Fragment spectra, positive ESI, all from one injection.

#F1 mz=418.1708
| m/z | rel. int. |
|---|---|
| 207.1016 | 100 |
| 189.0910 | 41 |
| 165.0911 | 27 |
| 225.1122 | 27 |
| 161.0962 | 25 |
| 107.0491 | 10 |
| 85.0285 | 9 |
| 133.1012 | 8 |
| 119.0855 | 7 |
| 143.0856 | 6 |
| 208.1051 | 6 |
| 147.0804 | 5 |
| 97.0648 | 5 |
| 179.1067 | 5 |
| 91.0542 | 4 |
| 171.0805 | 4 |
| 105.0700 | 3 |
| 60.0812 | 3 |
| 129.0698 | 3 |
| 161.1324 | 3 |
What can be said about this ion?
Ion C18H28NO10+, likely [M+NH4]+ of C18H24O10; structure open. Elutes at 3.2 min.
Peak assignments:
225.1122 C12H17O4+ (loss of C6H11NO6)
207.1016 C12H15O3+
189.0910 C12H13O2+
179.1067 C11H15O2+
165.0911 C10H13O2+
161.0962 C11H13O+
147.0804 C10H11O+
143.0856 C11H11+
133.1012 C10H13+
119.0855 C9H11+
107.0491 C7H7O+
97.0648 C6H9O+
91.0542 C7H7+
85.0285 C4H5O2+

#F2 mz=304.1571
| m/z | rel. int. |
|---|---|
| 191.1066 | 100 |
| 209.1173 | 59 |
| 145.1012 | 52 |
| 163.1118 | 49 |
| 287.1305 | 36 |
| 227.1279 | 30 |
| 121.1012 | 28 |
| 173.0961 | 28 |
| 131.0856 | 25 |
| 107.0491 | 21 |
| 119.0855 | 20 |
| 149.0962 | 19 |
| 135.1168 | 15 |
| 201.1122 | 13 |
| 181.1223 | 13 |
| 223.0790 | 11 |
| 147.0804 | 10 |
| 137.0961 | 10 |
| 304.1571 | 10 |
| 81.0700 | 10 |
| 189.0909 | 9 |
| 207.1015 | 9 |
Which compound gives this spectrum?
Precursor ion composition C14H26NO4S+; no structure assigned. Elutes at 3.2 min.
Peak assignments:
304.1571 precursor
287.1305 C14H23O4S+ (loss of NH3)
227.1279 C12H19O4+ (loss of C2H7NS)
223.0790 C12H15O2S+ (loss of C2H11NO2)
209.1173 C12H17O3+ (loss of C2H9NOS)
207.1015 C12H15O3+ (loss of C2H11NOS)
201.1122 C10H17O4+ (loss of C4H9NS)
191.1066 C12H15O2+ (loss of C2H11NO2S)
189.0909 C12H13O2+ (loss of C2H13NO2S)
181.1223 C11H17O2+ (loss of C3H9NO2S)
173.0961 C12H13O+ (loss of C2H13NO3S)
163.1118 C11H15O+ (loss of C3H11NO3S)
149.0962 C10H13O+ (loss of C4H13NO3S)
147.0804 C10H11O+ (loss of C4H15NO3S)
145.1012 C11H13+ (loss of C3H13NO4S)
137.0961 C9H13O+ (loss of C5H13NO3S)
135.1168 C10H15+ (loss of C4H11NO4S)
131.0856 C10H11+ (loss of C4H15NO4S)
121.1012 C9H13+ (loss of C5H13NO4S)
119.0855 C9H11+ (loss of C5H15NO4S)
107.0491 C7H7O+ (loss of C7H19NO3S)
81.0700 C6H9+

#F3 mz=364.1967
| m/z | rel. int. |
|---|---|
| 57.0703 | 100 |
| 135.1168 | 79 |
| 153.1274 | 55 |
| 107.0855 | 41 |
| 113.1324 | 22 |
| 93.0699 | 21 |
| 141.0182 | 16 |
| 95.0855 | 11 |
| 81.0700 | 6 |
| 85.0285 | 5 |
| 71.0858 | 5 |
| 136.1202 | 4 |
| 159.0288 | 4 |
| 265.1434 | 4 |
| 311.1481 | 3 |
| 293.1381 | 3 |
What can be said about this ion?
Composition C16H30NO8+; not identified further. Another ion of the same compound would help confirm this. Elutes at 3.2 min.
Peak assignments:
153.1274 C10H17O+
141.0182 C6H5O4+
135.1168 C10H15+
113.1324 C8H17+
107.0855 C8H11+
95.0855 C7H11+
93.0699 C7H9+
85.0285 C4H5O2+
81.0700 C6H9+
71.0858 C5H11+
57.0703 C4H9+

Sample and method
Sample origin: Homo sapiens
Mass spectrometer: Q Exactive
Preparation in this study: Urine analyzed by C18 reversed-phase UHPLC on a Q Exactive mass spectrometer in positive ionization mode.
Material: urine
Method: C18 RP-UHPLC positive mode, Q Exactive
Clinical group: type 1 diabetes
Title: SEED Grants - - Urine
